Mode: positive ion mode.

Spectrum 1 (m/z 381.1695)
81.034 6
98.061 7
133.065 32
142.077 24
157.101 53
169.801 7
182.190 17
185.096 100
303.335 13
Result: Best ion formula, uncertain: C23H25O5+. Confidence 0.69. Retention time: 342 s.
Peaks:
  81.034: C5H5O+
  133.065: C9H9O+
  142.077: C11H10+•
  157.101: C12H13+
  185.096: C13H13O+

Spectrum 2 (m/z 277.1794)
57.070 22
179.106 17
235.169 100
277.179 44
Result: Ion formula C17H25O3+; adduct and structure open. Confidence 0.99. Retention time: 344 s.
Peaks:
  57.070: C4H9+
  179.106: C11H15O2+
  235.169: C15H23O2+
  277.179: C17H25O3+ precursor

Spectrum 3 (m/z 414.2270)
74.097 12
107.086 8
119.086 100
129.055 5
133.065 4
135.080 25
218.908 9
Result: Ion formula C24H32NO5+; adduct and structure open. Confidence 0.96. Retention time: 345 s.
Peaks:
  107.086: C8H11+
  119.086: C9H11+
  129.055: C6H9O3+
  133.065: C9H9O+
  135.080: C9H11O+

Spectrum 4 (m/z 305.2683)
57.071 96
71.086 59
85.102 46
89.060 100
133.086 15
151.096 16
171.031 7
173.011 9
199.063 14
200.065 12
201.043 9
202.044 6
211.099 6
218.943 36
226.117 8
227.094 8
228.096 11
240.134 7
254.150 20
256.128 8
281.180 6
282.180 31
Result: Ion formula C17H37O4+; adduct and structure open. This ion alone may not settle the call. Confidence 0.96. Retention time: 346 s.
Peaks:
  57.071: C4H9+
  71.086: C5H11+
  85.102: C6H13+
  151.096: C6H15O4+

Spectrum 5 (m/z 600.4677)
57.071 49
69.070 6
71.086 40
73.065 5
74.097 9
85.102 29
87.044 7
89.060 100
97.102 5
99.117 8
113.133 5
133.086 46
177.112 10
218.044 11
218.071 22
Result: Ion formula C30H66NO10+; adduct and structure open. Class: Organooxygen compounds. Confidence 1.00. Retention time: 347 s.
Peaks:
  57.071: C4H9+
  69.070: C5H9+
  71.086: C5H11+
  73.065: C4H9O+
  85.102: C6H13+
  87.044: C4H7O2+
  89.060: C4H9O2+
  97.102: C7H13+
  99.117: C7H15+
  113.133: C8H17+
  133.086: C6H13O3+
  177.112: C8H17O4+

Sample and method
Source: Bacillus subtilis
Instrument: Q Exactive HF
Preparation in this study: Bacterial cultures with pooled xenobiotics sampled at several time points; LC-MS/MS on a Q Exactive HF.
Method: Q Exactive HF
Time: time point 0
Dataset: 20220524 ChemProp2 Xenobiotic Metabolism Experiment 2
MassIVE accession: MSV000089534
